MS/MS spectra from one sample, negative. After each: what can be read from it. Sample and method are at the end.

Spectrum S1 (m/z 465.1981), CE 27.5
mz 59.014 ab 35 ann C2H3O2-; mz 71.014 ab 29 ann C3H3O2-; mz 73.030 ab 13 ann C3H5O2-; mz 82.954 ab 14; mz 83.014 ab 11 ann C4H3O2-; mz 85.030 ab 25 ann C4H5O2-; mz 88.988 ab 8 ann C2HO4-; mz 99.009 ab 9 ann C4H3O3-; mz 101.025 ab 34 ann C4H5O3-; mz 113.025 ab 10 ann C5H5O3-; mz 133.030 ab 19 ann C8H5O2-; mz 135.045 ab 25 ann C8H7O2-; mz 161.025 ab 14 ann C9H5O3-; mz 179.035 ab 18 ann C9H7O4-; mz 243.102 ab 7; mz 300.028 ab 8; mz 301.033 ab 10; mz 302.034 ab 17; mz 303.040 ab 7; mz 347.171 ab 100 ann C16H27O8-; mz 388.212 ab 7; mz 465.197 ab 58 ann precursor
Annotation?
Best ion formula, uncertain: C20H33O12-. Confidence 0.83.

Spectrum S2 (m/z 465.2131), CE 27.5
mz 59.014 ab 100 ann C2H3O2-; mz 97.030 ab 6 ann C5H5O2-; mz 99.009 ab 10 ann C4H3O3-; mz 179.036 ab 4 ann C9H7O4-; mz 249.150 ab 11 ann C15H21O3-; mz 303.161 ab 5 ann C18H23O4-; mz 327.160 ab 7 ann C20H23O4-; mz 345.171 ab 8 ann C20H25O5-; mz 363.182 ab 8 ann C20H27O6-; mz 387.181 ab 8 ann C22H27O6- (loss of C2H6O3); mz 405.191 ab 9 ann C22H29O7- (loss of C2H4O2)
Annotation?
C24H33O9-; most likely C24H34O9 as [M-H]-. No structure assigned. Confidence 0.84.

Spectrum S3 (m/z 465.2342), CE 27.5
mz 59.014 ab 100 ann C2H3O2-; mz 71.014 ab 29 ann C3H3O2-; mz 73.030 ab 19 ann C3H5O2-; mz 83.014 ab 7 ann C4H3O2-; mz 85.030 ab 16 ann C4H5O2-; mz 89.024 ab 5 ann C3H5O3-; mz 99.009 ab 8 ann C4H3O3-; mz 101.025 ab 28 ann C4H5O3-; mz 113.025 ab 13 ann C5H5O3-; mz 133.030 ab 18 ann C8H5O2-; mz 135.045 ab 5 ann C8H7O2-; mz 161.025 ab 50 ann C9H5O3-; mz 161.044 ab 8; mz 291.182 ab 29 ann C14H27O6-; mz 423.224 ab 42 ann C19H35O10- (loss of C2H2O); mz 465.234 ab 45 ann precursor
Which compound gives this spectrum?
C21H37O11-; most likely C21H38O11 as [M-H]-. No structure assigned. Likely class: Fatty Acyls. Confidence 0.96.

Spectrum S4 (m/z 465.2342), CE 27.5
mz 59.014 ab 100 ann C2H3O2-; mz 71.014 ab 29 ann C3H3O2-; mz 73.030 ab 19 ann C3H5O2-; mz 83.014 ab 7 ann C4H3O2-; mz 85.030 ab 16 ann C4H5O2-; mz 89.024 ab 5 ann C3H5O3-; mz 99.009 ab 8 ann C4H3O3-; mz 101.025 ab 28 ann C4H5O3-; mz 113.025 ab 13 ann C5H5O3-; mz 133.030 ab 18 ann C8H5O2-; mz 135.045 ab 5 ann C8H7O2-; mz 161.025 ab 50 ann C9H5O3-; mz 161.044 ab 8; mz 291.182 ab 29 ann C14H27O6-; mz 423.224 ab 42 ann C19H35O10- (loss of C2H2O); mz 465.234 ab 45 ann precursor
What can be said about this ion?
C21H37O11-; most likely C21H38O11 as [M-H]-. No structure assigned. Likely class: Fatty Acyls. Confidence 0.96.

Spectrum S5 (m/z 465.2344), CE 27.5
mz 57.034 ab 4; mz 59.014 ab 100 ann C2H3O2-; mz 71.014 ab 19 ann C3H3O2-; mz 85.030 ab 5 ann C4H5O2-; mz 89.025 ab 26 ann C3H5O3-; mz 101.024 ab 11 ann C4H5O3-; mz 113.025 ab 9 ann C5H5O3-; mz 119.035 ab 12 ann C4H7O4-; mz 125.025 ab 7; mz 149.097 ab 15; mz 153.092 ab 6; mz 161.046 ab 7 ann C6H9O5-; mz 167.108 ab 32; mz 179.056 ab 10 ann C6H11O6-; mz 225.150 ab 5; mz 243.160 ab 6; mz 285.040 ab 8; mz 303.051 ab 5; mz 405.213 ab 20 ann C19H33O9- (loss of C2H4O2)
Best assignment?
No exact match. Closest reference: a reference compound, CC(O)C=CC1(O)C(C)C(OC2OC(CO)C(O)C(O)C2O)C(O)CC1(C)C ([M+HCOO]- 451.2185), shifted by +14.0157 (+CH2). Ion C21H37O11-, neutral C20H36O9. The scaffold is a hypothesis.

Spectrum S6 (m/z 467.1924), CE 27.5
mz 59.014 ab 39 ann C2H3O2-; mz 71.014 ab 11 ann C3H3O2-; mz 73.030 ab 24 ann C3H5O2-; mz 101.025 ab 11 ann C4H5O3-; mz 107.050 ab 37 ann C7H7O-; mz 109.030 ab 13 ann C6H5O2-; mz 122.038 ab 11 ann C7H6O2-•; mz 133.066 ab 9 ann C9H9O-; mz 135.082 ab 11 ann C9H11O-; mz 139.077 ab 16 ann C8H11O2-; mz 141.093 ab 9 ann C8H13O2-; mz 149.061 ab 19 ann C9H9O2-; mz 151.077 ab 36 ann C9H11O2-; mz 161.061 ab 24 ann C10H9O2-; mz 177.056 ab 10 ann C10H9O3-; mz 189.056 ab 11 ann C11H9O3-; mz 209.097 ab 10 ann C15H13O-; mz 217.123 ab 20 ann C14H17O2-; mz 227.108 ab 100 ann C15H15O2-; mz 235.134 ab 14 ann C14H19O3-; mz 245.119 ab 29 ann C15H17O3-; mz 263.129 ab 41 ann C15H19O4-
What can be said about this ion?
C23H31O10-; most likely C23H32O10 as [M-H]-. No structure assigned. Confidence 0.87.

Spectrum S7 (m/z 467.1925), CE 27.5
mz 59.014 ab 37 ann C2H3O2-; mz 71.014 ab 8 ann C3H3O2-; mz 73.030 ab 21 ann C3H5O2-; mz 101.025 ab 10 ann C4H5O3-; mz 107.050 ab 40 ann C7H7O-; mz 109.030 ab 14 ann C6H5O2-; mz 121.066 ab 6 ann C8H9O-; mz 123.045 ab 6 ann C7H7O2-; mz 133.066 ab 8 ann C9H9O-; mz 135.082 ab 15 ann C9H11O-; mz 139.077 ab 20 ann C8H11O2-; mz 149.061 ab 9 ann C9H9O2-; mz 151.077 ab 34 ann C9H11O2-; mz 161.061 ab 25 ann C10H9O2-; mz 189.056 ab 10 ann C11H9O3-; mz 209.097 ab 9 ann C15H13O-; mz 211.077 ab 6 ann C14H11O2-; mz 217.123 ab 18 ann C14H17O2-; mz 227.108 ab 100 ann C15H15O2-; mz 228.111 ab 6; mz 245.119 ab 25 ann C15H17O3-; mz 263.129 ab 22 ann C15H19O4-
Which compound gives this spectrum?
C23H31O10-; most likely C23H32O10 as [M-H]-. No structure assigned. Confidence 0.87.

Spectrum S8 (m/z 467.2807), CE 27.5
mz 100.934 ab 2; mz 115.921 ab 4; mz 117.035 ab 46 ann C8H5O-; mz 118.043 ab 23 ann C8H6O-•; mz 119.050 ab 5 ann C8H7O-; mz 121.030 ab 38 ann C7H5O2-; mz 123.045 ab 9 ann C7H7O2-; mz 133.030 ab 8 ann C8H5O2-; mz 134.037 ab 2; mz 145.030 ab 4 ann C9H5O2-; mz 162.032 ab 19 ann C9H6O3-•; mz 163.040 ab 7 ann C9H7O3-; mz 467.281 ab 100 ann precursor
Which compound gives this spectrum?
C29H39O5-; most likely C29H40O5 as [M-H]-. No structure assigned. Confidence 0.98.

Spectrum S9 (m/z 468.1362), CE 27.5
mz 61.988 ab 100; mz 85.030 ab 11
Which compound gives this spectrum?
No annotation.

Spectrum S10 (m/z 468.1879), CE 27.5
mz 59.014 ab 7 ann C2H3O2-; mz 61.988 ab 100; mz 68.998 ab 7 ann C3HO2-; mz 71.014 ab 6 ann C3H3O2-; mz 73.030 ab 4 ann C3H5O2-; mz 75.009 ab 4 ann C2H3O3-; mz 99.009 ab 18 ann C4H3O3-; mz 161.046 ab 4 ann C6H9O5-
Annotation?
Best ion formula, uncertain: C22H30NO10-. Confidence 0.73.

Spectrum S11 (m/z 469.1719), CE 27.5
mz 60.993 ab 13 ann CHO3-; mz 88.988 ab 100 ann C2HO4-
Which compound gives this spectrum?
Ion formula C22H29O11-; adduct and structure open. Confidence 0.90.

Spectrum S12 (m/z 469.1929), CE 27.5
mz 59.014 ab 91 ann C2H3O2-; mz 71.014 ab 67 ann C3H3O2-; mz 73.030 ab 12 ann C3H5O2-; mz 85.030 ab 13 ann C4H5O2-; mz 89.025 ab 100 ann C3H5O3-; mz 101.024 ab 52 ann C4H5O3-; mz 113.024 ab 10 ann C5H5O3-; mz 119.035 ab 6 ann C4H7O4-; mz 131.035 ab 31 ann C5H7O4-; mz 149.046 ab 82 ann C5H9O5-; mz 161.045 ab 6 ann C6H9O5-; mz 191.057 ab 14 ann C7H11O6-; mz 431.156 ab 10
What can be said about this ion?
Ion formula C19H33O13-; adduct and structure open. Confidence 0.99.

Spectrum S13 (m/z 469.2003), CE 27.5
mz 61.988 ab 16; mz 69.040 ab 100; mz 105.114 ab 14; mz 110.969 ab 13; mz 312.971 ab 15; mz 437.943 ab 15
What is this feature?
Not annotated.

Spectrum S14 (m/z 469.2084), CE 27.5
mz 59.014 ab 100 ann C2H3O2-; mz 61.988 ab 13; mz 71.014 ab 28 ann C3H3O2-; mz 73.030 ab 42 ann C3H5O2-; mz 83.014 ab 9 ann C4H3O2-; mz 85.030 ab 11 ann C4H5O2-; mz 87.009 ab 4 ann C3H3O3-; mz 89.025 ab 18 ann C3H5O3-; mz 101.024 ab 38 ann C4H5O3-; mz 113.025 ab 16 ann C5H5O3-; mz 116.051 ab 11; mz 119.035 ab 7 ann C4H7O4-; mz 143.035 ab 5 ann C6H7O4-; mz 153.092 ab 9 ann C9H13O2-; mz 161.024 ab 6 ann C9H5O3-; mz 161.046 ab 10 ann C6H9O5-; mz 265.144 ab 5 ann C15H21O4-; mz 427.197 ab 5 ann C21H31O9- (loss of C2H2O)
What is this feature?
Ion formula C23H33O10-; adduct and structure open. Likely class: Prenol lipids. Confidence 1.00.

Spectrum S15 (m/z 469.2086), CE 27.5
mz 59.014 ab 100 ann C2H3O2-; mz 71.014 ab 36 ann C3H3O2-; mz 73.030 ab 46 ann C3H5O2-; mz 83.014 ab 8 ann C4H3O2-; mz 85.030 ab 11 ann C4H5O2-; mz 89.025 ab 17 ann C3H5O3-; mz 101.025 ab 35 ann C4H5O3-; mz 113.025 ab 14 ann C5H5O3-; mz 119.035 ab 6 ann C4H7O4-; mz 133.066 ab 5 ann C9H9O-; mz 135.082 ab 19 ann C9H11O-; mz 147.081 ab 5 ann C10H11O-; mz 161.046 ab 6 ann C6H9O5-; mz 247.134 ab 29 ann C15H19O3-; mz 265.145 ab 8 ann C15H21O4-; mz 409.187 ab 21 ann C21H29O8- (loss of C2H4O2); mz 427.198 ab 36 ann C21H31O9- (loss of C2H2O); mz 469.208 ab 66 ann precursor
Annotation?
Ion formula C23H33O10-; adduct and structure open. Likely class: Prenol lipids. Confidence 1.00.

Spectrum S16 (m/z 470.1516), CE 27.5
mz 128.036 ab 100 ann C5H6NO3-
Best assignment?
Best ion formula, uncertain: C17H28NO14-. Confidence 0.81.

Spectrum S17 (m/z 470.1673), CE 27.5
mz 59.014 ab 9 ann C2H3O2-; mz 61.988 ab 100; mz 71.014 ab 4 ann C3H3O2-
What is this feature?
Level 4: C21H28NO11-.

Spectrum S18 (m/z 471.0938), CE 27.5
mz 59.014 ab 18 ann C2H3O2-; mz 71.014 ab 22 ann C3H3O2-; mz 73.029 ab 4 ann C3H5O2-; mz 75.009 ab 8 ann C2H3O3-; mz 85.029 ab 5 ann C4H5O2-; mz 115.004 ab 16 ann C4H3O4-; mz 121.030 ab 14 ann C7H5O2-; mz 133.014 ab 7 ann C4H5O5-; mz 237.056 ab 13 ann C15H9O3-; mz 238.063 ab 7; mz 249.056 ab 5 ann C16H9O3-; mz 251.071 ab 6 ann C16H11O3-; mz 265.051 ab 9 ann C16H9O4-; mz 266.058 ab 28 ann C16H10O4-•; mz 281.082 ab 9 ann C17H13O4-; mz 310.048 ab 8; mz 324.063 ab 13 ann C18H12O6-•; mz 325.072 ab 100 ann C18H13O6-; mz 326.075 ab 8; mz 355.083 ab 22 ann C19H15O7-; mz 411.202 ab 8
What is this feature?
C23H19O11-; most likely C23H20O11 as [M-H]-. No structure assigned. Confidence 0.94.

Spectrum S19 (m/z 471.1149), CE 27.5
mz 59.014 ab 5 ann C2H3O2-; mz 71.014 ab 10 ann C3H3O2-; mz 115.004 ab 6 ann C4H3O4-; mz 134.038 ab 44 ann C8H6O2-•; mz 149.061 ab 13 ann C9H9O2-; mz 178.027 ab 27 ann C9H6O4-•; mz 193.051 ab 100 ann C10H9O4-; mz 194.054 ab 5; mz 267.088 ab 8 ann C13H15O6-; mz 355.104 ab 13 ann C16H19O9-
Which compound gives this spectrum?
C20H23O13-; most likely C20H24O13 as [M-H]-. No structure assigned. Confidence 0.97.
Chance of each structure for C20H24O13 [M-H]-: COc1cc(C=CC(=O)OC(CC(=O)O)C(=O)O)ccc1OC1OC(CO)C(O)C(O)C1O (in silico), p=13%; not listed, p=87%

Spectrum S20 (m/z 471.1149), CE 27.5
mz 71.014 ab 19 ann C3H3O2-; mz 115.004 ab 6 ann C4H3O4-; mz 134.038 ab 49 ann C8H6O2-•; mz 149.061 ab 16 ann C9H9O2-; mz 178.027 ab 17 ann C9H6O4-•; mz 193.051 ab 100 ann C10H9O4-
What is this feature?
C20H23O13-; most likely C20H24O13 as [M-H]-. No structure assigned. Confidence 0.97.
Chance of each structure for C20H24O13 [M-H]-: COc1cc(C=CC(=O)OC(CC(=O)O)C(=O)O)ccc1OC1OC(CO)C(O)C(O)C1O (in silico), p=13%; not listed, p=87%

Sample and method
Source given for the study: Leonurus japonicus
MS platform: Q Exactive
Project: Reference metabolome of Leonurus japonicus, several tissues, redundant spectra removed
